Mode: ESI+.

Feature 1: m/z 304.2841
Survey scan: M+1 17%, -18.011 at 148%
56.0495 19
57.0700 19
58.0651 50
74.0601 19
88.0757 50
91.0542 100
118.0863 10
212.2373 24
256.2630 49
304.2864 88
Not annotated. Retention time: 0.9 min. Collision energy 50.

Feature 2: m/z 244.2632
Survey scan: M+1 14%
57.0698 100 "C4H9+"
58.0650 11 "C3H8N+"
58.0731 37
62.0600 71 "C2H8NO+"
63.0633 15
71.0854 27 "C5H11+"
72.0807 11 "C4H10N+"
72.0889 14
227.2562 24
242.1828 11
Likely formula C15H33NO ([M+H]+, ion C15H34NO+). (p = 0.91). Retention time: 0.9 min. Collision energy 50.
Possible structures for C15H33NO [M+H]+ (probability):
  2-(tridecan-2-ylamino)ethanol, CCCCCCCCCCCC(C)NCCO, p=0.31
  not listed, p=0.69

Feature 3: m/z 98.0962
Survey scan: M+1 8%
41.0385 4 "C3H5+ (loss of C3H7N)"
57.0447 3
57.0698 100 "C4H9+ (loss of C2H3N)"
81.0446 3
The ion is C6H12N+. (p = 0.99). Retention time: 0.9 min. Collision energy 50.

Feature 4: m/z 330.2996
57.0700 23 "C4H9+"
87.0438 100 "C4H7O2+"
88.0759 40 "C4H10NO+"
106.0864 15 "C4H12NO2+"
270.2798 22 "C17H36NO+ (loss of C2H4O2)"
330.3000 56 "C19H40NO3+ precursor"
The ion is C19H40NO3+. (p = 0.99). Retention time: 0.9 min. Collision energy 50.

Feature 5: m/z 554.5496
70.0651 18
88.0757 39
102.0910 14
104.9222 14
270.2803 31
283.2636 56 "C18H35O2+"
298.3094 68 "C19H40NO+"
311.2933 25 "C20H39O2+"
554.5485 100 "C35H72NO3+ precursor"
The ion is C35H72NO3+. (p = 0.99). Retention time: 0.9 min. Collision energy 50.

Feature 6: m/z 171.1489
46.0651 62 "C2H8N+"
55.0542 33 "C4H7+"
72.0446 100 "C3H6NO+ (loss of C6H13N)"
89.0708 85 "C3H9N2O+ (loss of C6H10)"
171.1488 63 "C9H19N2O+ precursor"
3-Cyclohexyl-1,1-dimethylurea, CN(C)C(=O)NC1CCCCC1; C9H18N2O, [M+H]+. No standard was run. Likely class: Organic carbonic acids and derivatives. (p = 0.92). Retention time: 0.9 min. Collision energy 50.
Possible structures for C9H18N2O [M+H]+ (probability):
  3-Cyclohexyl-1,1-dimethylurea, CN(C)C(=O)NC1CCCCC1, p=0.92
  not listed, p=0.08

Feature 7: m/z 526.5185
57.0698 18 "C4H9+"
70.0648 16
88.0757 22
89.0600 17
102.0918 17
159.9898 16
270.2786 69 "C17H36NO+"
283.2634 51 "C18H35O2+"
296.1739 15
526.5179 100 "C33H68NO3+ precursor"
The ion is C33H68NO3+. (p = 0.98). Retention time: 0.9 min. Collision energy 50.

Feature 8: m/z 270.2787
55.0181 14 "C3H3O+"
57.0697 19 "C4H9+"
59.0492 34 "C3H7O+"
88.0754 17 "C4H10NO+"
89.0598 31
103.0756 16
270.2782 100 "C17H36NO+ precursor"
The ion is C17H36NO+. (p = 0.91). Retention time: 0.9 min. Collision energy 50.
Possible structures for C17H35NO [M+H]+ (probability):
  Capsi-amide, CC(=O)NCCCCCCCCCCCCC(C)C, p=0.09
  Heptadecanamide, CCCCCCCCCCCCCCCCC(N)=O, p=0.07
  N-Methyl hexadecanamide, CCCCCCCCCCCCCCCC(=O)NC, p=0.04
  not listed, p=0.80

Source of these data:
Acquired on: Thermo Orbitrap Exploris 240
Run type: blank
Data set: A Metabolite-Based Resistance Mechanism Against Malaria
